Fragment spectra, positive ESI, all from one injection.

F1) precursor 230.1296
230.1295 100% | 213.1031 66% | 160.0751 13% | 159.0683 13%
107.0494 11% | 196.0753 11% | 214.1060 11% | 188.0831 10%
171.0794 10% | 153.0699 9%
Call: Likely formula C13H15N3O ([M+H]+, ion C13H16N3O+). Confidence 0.94. Retention 4.4 min.
Assigned peaks: 230.1295: C13H16N3O+ precursor; 213.1031: C13H13N2O+; 188.0831: C10H10N3O+; 171.0794: C12H11O+; 160.0751: C10H10NO+; 159.0683: C10H9NO+•; 153.0699: C12H9+; 107.0494: C7H7O+

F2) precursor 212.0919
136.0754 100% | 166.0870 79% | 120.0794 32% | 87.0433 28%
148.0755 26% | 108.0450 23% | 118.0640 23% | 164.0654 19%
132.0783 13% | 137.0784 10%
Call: Likely formula C10H13NO4 ([M+H]+, ion C10H14NO4+). Confidence 0.91. Retention 4.3 min.
Candidates for C10H13NO4 [M+H]+, with the chance of each: 4-[2-formyl-5-(hydroxymethyl)pyrrol-1-yl]butanoic acid, O=Cc1ccc(CO)n1CCCC(=O)O: 0.33; 2-[2-formyl-5-(hydroxymethyl)pyrrol-1-yl]butanoic acid, CCC(C(=O)O)n1c(C=O)ccc1CO: 0.04; none of these: 0.63
Assigned peaks: 166.0870: C9H12NO2+; 148.0755: C9H10NO+; 136.0754: C8H10NO+; 120.0794: C8H10N+; 118.0640: C8H8N+; 108.0450: C6H6NO+; 87.0433: C4H7O2+

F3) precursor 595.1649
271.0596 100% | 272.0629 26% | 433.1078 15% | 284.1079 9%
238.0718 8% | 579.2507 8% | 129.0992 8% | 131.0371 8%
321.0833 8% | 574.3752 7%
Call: Composition C27H31O15+; not identified further. Likely class: Flavonoids. Confidence 0.99. Retention 5.0 min.
Assigned peaks: 321.0833: C12H17O10+; 271.0596: C15H11O5+

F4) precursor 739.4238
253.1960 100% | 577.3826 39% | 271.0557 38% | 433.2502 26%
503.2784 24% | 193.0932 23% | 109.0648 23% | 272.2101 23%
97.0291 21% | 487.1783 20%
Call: Level 4: C42H52F2N8O2 | [M+H]+. Retention 5.9 min.
Assigned peaks: 487.1783: C25H21F2N8O+; 272.2101: C17H26N3+; 97.0291: C5H5O2+

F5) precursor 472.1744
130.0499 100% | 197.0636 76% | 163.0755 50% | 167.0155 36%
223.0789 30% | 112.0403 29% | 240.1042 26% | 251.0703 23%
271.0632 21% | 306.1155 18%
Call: Likely formula C20H29N3O8S ([M+H]+, ion C20H30N3O8S+). Likely class: Carboxylic acids and derivatives. Confidence 0.92. Retention 5.3 min.
Candidates for C20H29N3O8S [M+H]+, with the chance of each: CC(C)(C)c1cc(O)c(SCC(NC(=O)CCC(N)C(=O)O)C(=O)NCC(=O)O)cc1O: 0.11; none of these: 0.89
Assigned peaks: 306.1155: C16H20NO3S+; 271.0632: C12H15O5S+; 240.1042: C12H18NO2S+; 223.0789: C12H15O2S+; 197.0636: C10H13O2S+; 167.0155: C8H7O2S+; 163.0755: C10H11O2+; 130.0499: C5H8NO3+; 112.0403: C5H6NO2+

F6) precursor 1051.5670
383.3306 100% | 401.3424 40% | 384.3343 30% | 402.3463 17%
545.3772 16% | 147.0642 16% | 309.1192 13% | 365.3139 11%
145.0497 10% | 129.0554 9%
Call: Composition C51H87O22+; not identified further. Likely class: Steroids and steroid derivatives. Confidence 0.99. Retention 6.0 min.
Assigned peaks: 401.3424: C27H45O2+; 383.3306: C27H43O+; 309.1192: C12H21O9+; 147.0642: C6H11O4+; 145.0497: C6H9O4+; 129.0554: C6H9O3+

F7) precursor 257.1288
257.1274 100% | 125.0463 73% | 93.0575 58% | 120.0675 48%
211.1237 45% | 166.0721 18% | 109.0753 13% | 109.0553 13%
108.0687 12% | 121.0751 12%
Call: Composition C15H17N2O2+; not identified further. Confidence 0.99. Retention 4.7 min.
Assigned peaks: 211.1237: C14H15N2+; 125.0463: C6H7NO2+•; 121.0751: C7H9N2+; 120.0675: C7H8N2+•; 109.0753: C6H9N2+; 108.0687: C6H8N2+•; 93.0575: C6H7N+•

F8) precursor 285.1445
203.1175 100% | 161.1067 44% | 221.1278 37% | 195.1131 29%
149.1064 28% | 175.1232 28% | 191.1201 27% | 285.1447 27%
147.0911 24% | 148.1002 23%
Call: Likely formula C13H20N2O5 ([M+H]+, ion C13H21N2O5+). Confidence 0.92. Retention 4.0 min.
Assigned peaks: 285.1447: C13H21N2O5+ precursor; 221.1278: C12H17N2O2+; 203.1175: C12H15N2O+; 195.1131: C10H15N2O2+; 175.1232: C11H15N2+; 161.1067: C10H13N2+; 149.1064: C9H13N2+; 148.1002: C9H12N2+•; 147.0911: C9H11N2+

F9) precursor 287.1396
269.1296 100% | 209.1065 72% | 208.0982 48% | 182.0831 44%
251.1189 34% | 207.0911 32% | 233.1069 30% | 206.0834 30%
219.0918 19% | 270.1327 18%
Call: Likely formula C16H18N2O3 ([M+H]+, ion C16H19N2O3+). Likely class: Harmala alkaloids. Confidence 0.98. Retention 4.4 min.
Candidates for C16H18N2O3 [M+H]+, with the chance of each: 5-(9H-pyrido[3,4-b]indol-1-yl)pentane-1,2,5-triol, OCC(O)CCC(O)c1nccc2c1[nH]c1ccccc12 (in silico): 0.07; CC(C(O)CO)C(O)c1nccc2c1[nH]c1ccccc12 (in silico): 0.05; OCC(O)C(O)CCc1nccc2c1[nH]c1ccccc12 (in silico): 0.03; none of these: 0.85
Assigned peaks: 269.1296: C16H17N2O2+; 251.1189: C16H15N2O+; 233.1069: C16H13N2+; 219.0918: C15H11N2+; 209.1065: C14H13N2+; 208.0982: C11H14NO3+; 207.0911: C14H11N2+; 206.0834: C14H10N2+•; 182.0831: C12H10N2+•

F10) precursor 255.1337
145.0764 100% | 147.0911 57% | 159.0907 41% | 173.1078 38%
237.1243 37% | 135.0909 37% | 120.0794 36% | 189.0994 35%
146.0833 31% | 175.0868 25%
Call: Likely formula C12H18N2O4 ([M+H]+, ion C12H19N2O4+). Confidence 0.93. Retention 3.7 min.
Assigned peaks: 237.1243: C12H17N2O3+; 175.0868: C10H11N2O+; 173.1078: C11H13N2+; 159.0907: C10H11N2+; 147.0911: C9H11N2+; 146.0833: C9H10N2+•; 145.0764: C9H9N2+; 135.0909: C8H11N2+

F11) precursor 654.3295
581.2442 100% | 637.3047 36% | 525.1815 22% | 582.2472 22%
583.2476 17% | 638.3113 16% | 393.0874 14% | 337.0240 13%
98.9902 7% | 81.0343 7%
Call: Ion C35H41FN9O3+; neutral C35H40FN9O3, RDBE 20; structure open. Retention 11.1 min.
Assigned peaks: 638.3113: C35H39FN8O3+•; 637.3047: C35H38FN8O3+; 583.2476: C30H30FN9O3+•; 581.2442: C31H30FN8O3+; 525.1815: C27H22FN8O3+

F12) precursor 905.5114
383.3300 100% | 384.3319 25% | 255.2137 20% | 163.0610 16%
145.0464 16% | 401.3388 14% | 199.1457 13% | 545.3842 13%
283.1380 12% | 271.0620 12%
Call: Composition C45H77O18+; not identified further. Likely class: Steroids and steroid derivatives. Confidence 0.93. Retention 5.9 min.
Candidates for C45H76O18 [M+H]+, with the chance of each: CC(C)C(CCC(C)C1C(O)CC2C3CC=C4CC(OC5OC(COC6OC(CO)C(O)C(O)C6O)C(O)C(O)C5O)CCC4(C)C3CCC21C)OC1OC(CO)C(O)C(O)C1O: 0.20; CC(CCC1OC2CC3C4CCC5CC(OC6OC(CO)C(O)C(O)C6OC6OC(CO)C(O)C(O)C6O)CCC5(C)C4CCC3(C)C2C1C)COC1C(CO)OC(O)C(O)C1O: 0.09; none of these: 0.71
Assigned peaks: 545.3842: C33H53O6+; 401.3388: C27H45O2+; 383.3300: C27H43O+; 283.1380: C11H23O8+; 271.0620: C15H11O5+; 163.0610: C6H11O5+

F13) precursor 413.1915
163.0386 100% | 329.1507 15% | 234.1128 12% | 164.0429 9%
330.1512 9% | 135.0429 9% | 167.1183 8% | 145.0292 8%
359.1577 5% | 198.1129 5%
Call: Likely formula C19H28N2O8 ([M+H]+, ion C19H29N2O8+). Confidence 0.93. Retention 3.6 min.
Candidates for C19H28N2O8 [M+H]+, with the chance of each: O=C(C=Cc1ccc(O)c(O)c1)NCCCCNCC(=O)C(O)C(O)C(O)CO (in silico): 0.18; none of these: 0.82
Assigned peaks: 329.1507: C18H21N2O4+; 234.1128: C13H16NO3+; 198.1129: C10H16NO3+; 167.1183: C9H15N2O+; 163.0386: C9H7O3+; 145.0292: C9H5O2+; 135.0429: C8H7O2+

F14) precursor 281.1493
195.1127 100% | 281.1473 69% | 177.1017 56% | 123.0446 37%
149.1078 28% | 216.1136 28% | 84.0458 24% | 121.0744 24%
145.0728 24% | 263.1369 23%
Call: Tentative composition C14H21N2O4+. Confidence 0.57. Retention 3.9 min.
Assigned peaks: 281.1473: C14H21N2O4+ precursor; 263.1369: C14H19N2O3+; 195.1127: C10H15N2O2+; 177.1017: C10H13N2O+; 149.1078: C9H13N2+; 123.0446: C7H7O2+

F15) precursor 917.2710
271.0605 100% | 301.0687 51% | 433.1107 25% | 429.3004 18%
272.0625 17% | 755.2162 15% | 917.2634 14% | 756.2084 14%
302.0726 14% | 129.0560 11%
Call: Composition C43H49O22+; not identified further. Likely class: Flavonoids. Confidence 0.98. Retention 5.6 min.
Assigned peaks: 917.2634: C43H49O22+ precursor; 755.2162: C37H39O17+; 433.1107: C21H21O10+; 429.3004: C27H41O4+; 301.0687: C16H13O6+; 271.0605: C15H11O5+

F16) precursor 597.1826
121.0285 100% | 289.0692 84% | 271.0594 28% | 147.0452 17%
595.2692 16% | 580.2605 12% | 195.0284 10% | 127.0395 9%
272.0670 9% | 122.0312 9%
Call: Composition C27H33O15+; not identified further. Confidence 0.98. Retention 4.6 min.
Assigned peaks: 289.0692: C15H13O6+; 271.0594: C15H11O5+; 195.0284: C9H7O5+; 127.0395: C6H7O3+; 121.0285: C7H5O2+

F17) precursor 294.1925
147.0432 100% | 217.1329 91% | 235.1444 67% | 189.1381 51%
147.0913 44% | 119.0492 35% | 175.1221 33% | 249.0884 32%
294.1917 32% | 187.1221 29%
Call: Composition C14H24N5O2+; not identified further. May be an in-source fragment. Confidence 0.92. Retention 4.0 min.
Assigned peaks: 294.1917: C14H24N5O2+ precursor; 235.1444: C13H19N2O2+; 217.1329: C13H17N2O+; 189.1381: C12H17N2+; 187.1221: C12H15N2+; 175.1221: C11H15N2+; 147.0913: C9H11N2+; 147.0432: C9H7O2+; 119.0492: C8H7O+

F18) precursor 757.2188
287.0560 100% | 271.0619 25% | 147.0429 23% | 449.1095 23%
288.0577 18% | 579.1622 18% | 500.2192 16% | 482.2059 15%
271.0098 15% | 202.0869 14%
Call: Composition C33H41O20+; not identified further. Confidence 0.92. Retention 4.5 min.
Assigned peaks: 482.2059: C31H30O5+•; 449.1095: C21H21O11+; 287.0560: C15H11O6+; 271.0619: C15H11O5+; 271.0098: C10H7O9+; 147.0429: C9H7O2+

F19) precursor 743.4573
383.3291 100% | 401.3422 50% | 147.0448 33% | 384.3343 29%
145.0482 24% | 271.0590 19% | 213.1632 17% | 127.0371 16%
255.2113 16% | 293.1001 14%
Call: Composition C39H67O13+; not identified further. Likely class: Steroids and steroid derivatives. Confidence 0.99. Retention 5.7 min.
Assigned peaks: 401.3422: C27H45O2+; 383.3291: C27H43O+; 293.1001: C15H17O6+; 271.0590: C15H11O5+; 255.2113: C19H27+; 213.1632: C16H21+; 147.0448: C9H7O2+; 145.0482: C6H9O4+

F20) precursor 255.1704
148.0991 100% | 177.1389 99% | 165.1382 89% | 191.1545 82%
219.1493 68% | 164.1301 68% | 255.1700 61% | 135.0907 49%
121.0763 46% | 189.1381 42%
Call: Likely formula C13H22N2O3 ([M+H]+, ion C13H23N2O3+). Confidence 0.77. Retention 4.9 min.
Assigned peaks: 255.1700: C13H23N2O3+ precursor; 219.1493: C13H19N2O+; 191.1545: C12H19N2+; 189.1381: C12H17N2+; 177.1389: C11H17N2+; 165.1382: C10H17N2+; 164.1301: C10H16N2+•; 148.0991: C9H12N2+•; 135.0907: C8H11N2+; 121.0763: C7H9N2+

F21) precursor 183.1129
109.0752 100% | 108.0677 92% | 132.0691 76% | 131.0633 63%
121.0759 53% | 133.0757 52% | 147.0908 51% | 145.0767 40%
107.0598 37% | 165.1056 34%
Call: Likely formula C9H14N2O2 ([M+H]+, ion C9H15N2O2+). Confidence 0.92. Retention 3.5 min.
Assigned peaks: 147.0908: C9H11N2+; 133.0757: C8H9N2+; 132.0691: C8H8N2+•; 121.0759: C7H9N2+; 109.0752: C6H9N2+; 108.0677: C6H8N2+•; 107.0598: C6H7N2+

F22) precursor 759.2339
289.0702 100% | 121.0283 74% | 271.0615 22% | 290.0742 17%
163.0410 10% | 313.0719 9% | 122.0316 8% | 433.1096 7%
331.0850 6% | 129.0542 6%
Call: Likely formula C33H42O20 ([M+H]+, ion C33H43O20+). Likely class: Flavonoids. Confidence 0.96. Retention 4.2 min.
Assigned peaks: 433.1096: C21H21O10+; 331.0850: C10H19O12+; 313.0719: C17H13O6+; 289.0702: C15H13O6+; 271.0615: C15H11O5+; 129.0542: C6H9O3+; 121.0283: C7H5O2+

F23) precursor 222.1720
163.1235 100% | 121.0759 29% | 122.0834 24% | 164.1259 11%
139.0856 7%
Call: Likely formula C11H19N5 ([M+H]+, ion C11H20N5+). Likely class: Diazines. Confidence 0.99. Retention 4.0 min.
Assigned peaks: 163.1235: C10H15N2+; 122.0834: C7H10N2+•; 121.0759: C7H9N2+

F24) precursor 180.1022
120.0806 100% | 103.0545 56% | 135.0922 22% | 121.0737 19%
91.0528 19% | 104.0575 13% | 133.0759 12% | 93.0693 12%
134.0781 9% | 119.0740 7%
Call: Likely formula C10H13NO2 ([M+H]+, ion C10H14NO2+). Confidence 0.96. Retention 3.7 min.
Assigned peaks: 120.0806: C8H10N+; 103.0545: C8H7+; 93.0693: C7H9+

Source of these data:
Organism: Solanum tuberosum
Mass spectrometer: maXis Impact
Flesh color: Red
Treatment: Fries
Method: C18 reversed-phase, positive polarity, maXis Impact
Material: potato tuber
Strain: Mountain Rose
Project: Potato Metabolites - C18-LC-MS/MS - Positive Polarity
